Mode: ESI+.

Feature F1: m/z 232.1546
big peaks, above 20% of base peak: m/z 85.029 [C4H5O2+],232.155 [precursor]
mid-size peaks, 5-20%: m/z 60.081 [C3H10N+],173.081 [C8H13O4+ loss of C3H9N]
small peaks, below 5%: m/z 144.102
Interpretation: acylcarnitine; CAR 4:0; C11H21NO4; [M+H]+. RT = 0.6 min

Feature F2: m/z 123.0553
big peaks, above 20% of base peak: m/z 79.018 [C5H3O+ loss of CH4N2],88.023,123.055 [precursor]
mid-size peaks, 5-20%: m/z 56.965,80.050 [C5H6N+ loss of HNCO]
small peaks, below 5%: m/z 70.013,96.044 [C5H6NO+ loss of HCN],97.029,105.070,106.029
Interpretation: C6H7N2O+; most likely C6H6N2O as [M+H]+. No structure assigned. Likely class: Pyridines and derivatives. RT = 0.7 min.
Structure candidates for C6H6N2O [M+H]+, most likely first: Nicotinamide, NC(=O)c1cccnc1, p=42%; something else, p=58%

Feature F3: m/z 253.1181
big peaks, above 20% of base peak: m/z 60.045 [C2H6NO+],70.066 [C4H8N+],120.081 [C8H10N+],166.087 [C9H12NO2+ loss of C3H5NO2]
mid-size peaks, 5-20%: m/z 84.081 [C5H10N+],172.952,188.925,207.114 [C11H15N2O2+ loss of CH2O2],229.929,253.118 [precursor]
Interpretation: Level 3: C12H16N2O4 | [M+H]+ | Ser-phe or isomer | NC(CO)C(=O)NC(Cc1ccccc1)C(=O)O. RT = 0.7 min

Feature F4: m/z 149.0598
big peaks, above 20% of base peak: m/z 79.054 [C6H7+ loss of C3H2O2],84.045,103.054 [C8H7+ loss of CH2O2],107.049 [C7H7O+ loss of C2H2O]
mid-size peaks, 5-20%: m/z 93.070 [C7H9+ loss of C2O2],102.055,121.065 [C8H9O+ loss of CO],130.050,131.049 [C9H7O+ loss of H2O]
small peaks, below 5%: m/z 149.060 [precursor]
Interpretation: C9H9O2+; most likely C9H8O2 as [M+H]+. No structure assigned. RT = 0.5 min

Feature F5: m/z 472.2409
big peaks, above 20% of base peak: m/z 70.065 [C4H8N+],86.097 [C5H12N+],147.077 [C5H11N2O3+],185.092 [C8H13N2O3+],213.087 [C9H13N2O4+]
mid-size peaks, 5-20%: m/z 130.050 [C5H8NO3+],196.060 [C9H10NO4+],260.160 [C11H22N3O4+],326.170,472.241 [precursor]
Interpretation: C20H34N5O8+; most likely C20H33N5O8 as [M+H]+. No structure assigned. RT = 0.6 min.
Structure candidates for C20H33N5O8 [M+H]+, most likely first: CCC(C)C(NC(=O)C1CCCN1C(=O)C(N)CC(=O)O)C(=O)NC(CCC(N)=O)C(=O)O (in silico), p=11%; something else, p=89%

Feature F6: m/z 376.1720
big peaks, above 20% of base peak: m/z 70.066 [C4H8N+],86.097 [C5H12N+],148.061 [C5H10NO4+],201.124 [C9H17N2O3+],229.118 [C10H17N2O4+]
mid-size peaks, 5-20%: m/z 72.081 [C4H10N+],84.044 [C4H6NO+],84.081 [C5H10N+],102.055 [C4H8NO2+],165.055 [C9H9O3+]
Interpretation: C15H26N3O8+; most likely C15H25N3O8 as [M+H]+. No structure assigned. RT = 0.6 min.
Structure candidates for C15H25N3O8 [M+H]+, most likely first: Asp-Ile-Glu, CCC(C)C(NC(=O)C(N)CC(=O)O)C(=O)NC(CCC(=O)O)C(=O)O, p=7%; Asp-Leu-Glu, CC(C)CC(NC(=O)C(N)CC(=O)O)C(=O)NC(CCC(=O)O)C(=O)O, p=5%; something else, p=88%

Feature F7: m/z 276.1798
big peaks, above 20% of base peak: m/z 60.081 [C3H10N+],69.070 [C5H9+],85.029 [C4H5O2+],115.075 [C6H11O2+],276.180 [precursor]
mid-size peaks, 5-20%: m/z 70.066 [C4H8N+],84.081 [C5H10N+],97.065 [C6H9O+],132.012,218.048
Interpretation: Lipid: CAR 6:0;O (C13H25NO5, [M+H]+). RT = 0.5 min

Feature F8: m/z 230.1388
big peaks, above 20% of base peak: m/z 85.029 [C4H5O2+],230.139 [precursor]
mid-size peaks, 5-20%: m/z 60.081 [C3H10N+],69.034 [C4H5O+],114.066,126.091 [C7H12NO+],127.033,171.065 [C8H11O4+ loss of C3H9N]
small peaks, below 5%: m/z 84.081 [C5H10N+],96.006
Interpretation: acylcarnitine; CAR 4:1; C11H19NO4; [M+H]+. RT = 0.5 min

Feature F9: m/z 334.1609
big peaks, above 20% of base peak: m/z 60.045 [C2H6NO+],70.066 [C4H8N+],84.045 [C4H6NO+],86.097 [C5H12N+],98.984,129.066 [C5H9N2O2+],132.102 [C6H14NO2+],157.061 [C6H9N2O3+],175.072 [C6H11N2O4+],203.067 [C7H11N2O5+]
Interpretation: C13H24N3O7+; most likely C13H23N3O7 as [M+H]+. No structure assigned. Likely class: Polypeptides. RT = 0.6 min

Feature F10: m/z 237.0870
big peaks, above 20% of base peak: m/z 94.065 [C6H8N+],136.076 [C8H10NO+],146.060 [C9H8NO+ loss of C2H5NO3],150.055 [C8H8NO2+ loss of C3H5NO2],174.055 [C10H8NO2+ loss of CH5NO2],192.066 [C10H10NO3+ loss of CH3NO],192.102,202.050 [C11H8NO3+ loss of H2O + NH3],220.061 [C11H10NO4+ loss of NH3]
mid-size peaks, 5-20%: m/z 118.065 [C8H8N+]
Interpretation: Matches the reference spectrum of Formylkynurenine. Formula C11H12N2O4, ion [M+H]+, structure NC(CC(=O)c1ccccc1NC=O)C(=O)O. Compound class: Organic oxygen compounds / Organooxygen compounds. RT = 0.5 min

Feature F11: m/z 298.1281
big peaks, above 20% of base peak: m/z 120.081 [C8H10N+],132.081 [C9H10N+],216.102 [C13H14NO2+ loss of CH6O4],234.113 [C13H16NO3+ loss of CH2O2 + H2O],262.107 [C14H16NO4+ loss of 2 H2O],280.118 [C14H18NO5+ loss of H2O]
mid-size peaks, 5-20%: m/z 91.054 [C7H7+],131.058,192.102 [C11H14NO2+],198.092 [C13H12NO+]
Interpretation: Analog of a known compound (O=CC(NC(Cc1ccccc1)C(=O)O)C(O)C(O)C(O)CO); mass difference -30.0106, -CH2O. So [M+H]+ of C14H19NO6. Treat the relationship as a lead only. RT = 0.5 min

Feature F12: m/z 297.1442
big peaks, above 20% of base peak: m/z 70.065 [C4H8N+],72.081 [C4H10N+],84.045 [C4H6NO+],84.081 [C5H10N+],136.062,136.076 [C8H10NO+],192.102 [C11H14NO2+],234.113 [C13H16NO3+ loss of CH5NO2],280.118 [C14H18NO5+ loss of NH3],297.143 [precursor]
Interpretation: Composition C14H21N2O5+; not identified further. This ion alone may not settle the call. RT = 0.6 min

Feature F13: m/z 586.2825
big peaks, above 20% of base peak: m/z 70.065 [C4H8N+],86.097 [C5H12N+],185.092 [C8H13N2O3+],213.087 [C9H13N2O4+],243.109 [C9H15N4O4+]
mid-size peaks, 5-20%: m/z 196.061 [C9H10NO4+],227.067 [C9H11N2O5+],244.093 [C9H14N3O5+],261.119 [C9H17N4O5+],326.171 [C15H24N3O5+]
Interpretation: C24H40N7O10+; most likely C24H39N7O10 as [M+H]+. No structure assigned. Likely class: Polypeptides. RT = 0.5 min.
Structure candidates for C24H39N7O10 [M+H]+, most likely first: CCC(C)C(NC(=O)C1CCCN1C(=O)C(N)CC(=O)O)C(=O)NC(CCC(N)=O)C(=O)NC(CC(N)=O)C(=O)O (in silico), p=17%; something else, p=83%

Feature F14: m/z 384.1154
big peaks, above 20% of base peak: m/z 252.073 [C9H10N5O4+]
mid-size peaks, 5-20%: m/z 136.062 [C5H6N5+ protonated adenine],162.078 [C7H8N5+],192.052 [C7H6N5O2+],206.067 [C8H8N5O2+],234.062 [C9H8N5O3+],384.115 [precursor]
small peaks, below 5%: m/z 188.057 [C8H6N5O+],253.076
Interpretation: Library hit: S-N6-succinyladenosine; C14H17N5O8; [M+H]+; n1cnc(NC(CC(=O)O)C(=O)O)c2ncn(C3OC(CO)C(O)C3O)c12. Belongs to Nucleosides, nucleotides, and analogues > Purine nucleosides. RT = 0.5 min

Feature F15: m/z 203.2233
big peaks, above 20% of base peak: m/z 72.081 [C4H10N+],112.112,129.139 [C7H17N2+ loss of C3H10N2],132.102
mid-size peaks, 5-20%: m/z 60.045,84.081 [C5H10N+],85.029,86.006,86.097 [C5H12N+],203.223 [precursor]
Interpretation: Spermine, NCCCNCCCCNCCCN; C10H26N4, [M+H]+. No standard was run. Likely class: Organonitrogen compounds. RT = 0.7 min.
Structure candidates for C10H26N4 [M+H]+, most likely first: Spermine, NCCCNCCCCNCCCN, p=95%; something else, p=5%

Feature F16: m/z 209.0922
big peaks, above 20% of base peak: m/z 94.065 [C6H8N+],120.044 [C7H6NO+ loss of C3H7NO2],136.076 [C8H10NO+ loss of C2H3NO2],146.060 [C9H8NO+ loss of CH5NO2],150.055 [C8H8NO2+ loss of C2H5NO],174.055 [C10H8NO2+ loss of H2O + NH3],192.066 [C10H10NO3+ loss of NH3]
mid-size peaks, 5-20%: m/z 74.024 [C2H4NO2+],99.008 [C4H3O3+],118.065 [C8H8N+ loss of C2H5NO3]
Interpretation: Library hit: Kynurenine; C10H12N2O3; [M+H]+; Nc1ccccc1C(=O)CC(N)C(=O)O. RT = 0.5 min

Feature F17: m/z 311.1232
big peaks, above 20% of base peak: m/z 70.065,84.045 [C4H6NO+],123.044 [C7H7O2+],136.076 [C8H10NO+ tyrosine immonium],165.055 [C9H9O3+],182.081 [C9H12NO3+]
mid-size peaks, 5-20%: m/z 130.050 [C5H8NO3+],147.044 [C9H7O2+],202.086 [C12H12NO2+],213.124
Interpretation: C14H18N2O6, seen as [M+H]+. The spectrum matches Glutamyltyrosine, NC(CCC(O)=NC(Cc1ccc(O)cc1)C(=O)O)C(=O)O (MSI level 2). RT = 0.5 min

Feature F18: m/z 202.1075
big peaks, above 20% of base peak: m/z 70.065 [C4H8N+],72.081 [C4H10N+],86.097 [C5H12N+],116.034 [C4H6NO3+ loss of C5H10O],124.076 [C7H10NO+ loss of C2H6O3],132.102 [C6H14NO2+ loss of C3H2O2],142.087 [C7H12NO2+ loss of C2H4O2],178.970,184.097 [C9H14NO3+ loss of H2O],202.108 [precursor]
Interpretation: Composition C9H16NO4+; not identified further. RT = 0.6 min

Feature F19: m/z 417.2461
big peaks, above 20% of base peak: m/z 86.097 [C5H12N+],175.119 [C6H15N4O2+],417.246 [precursor]
mid-size peaks, 5-20%: m/z 60.056,70.065 [C4H8N+],116.071 [C5H10NO2+],156.113 [C7H14N3O+],158.093 [C6H12N3O2+],225.124 [C11H17N2O3+],271.176 [C12H23N4O3+]
Interpretation: C17H33N6O6+; most likely C17H32N6O6 as [M+H]+. No structure assigned. Likely class: Polypeptides. RT = 0.6 min

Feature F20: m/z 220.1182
big peaks, above 20% of base peak: m/z 90.055 [C3H8NO2+],184.097 [C9H14NO3+ loss of 2 H2O],202.108 [C9H16NO4+ loss of H2O],220.118 [precursor]
mid-size peaks, 5-20%: m/z 72.045 [C3H6NO+],85.065 [C5H9O+],98.024 [C4H4NO2+],103.075 [C5H11O2+],116.034 [C4H6NO3+],124.076 [C7H10NO+ loss of C2H8O4]
Interpretation: Neutral formula C9H17NO5 ([M+H]+); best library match pantothenic acid, SMILES CC(C)(CO)C(O)C(=O)NCCC(=O)O. RT = 0.5 min
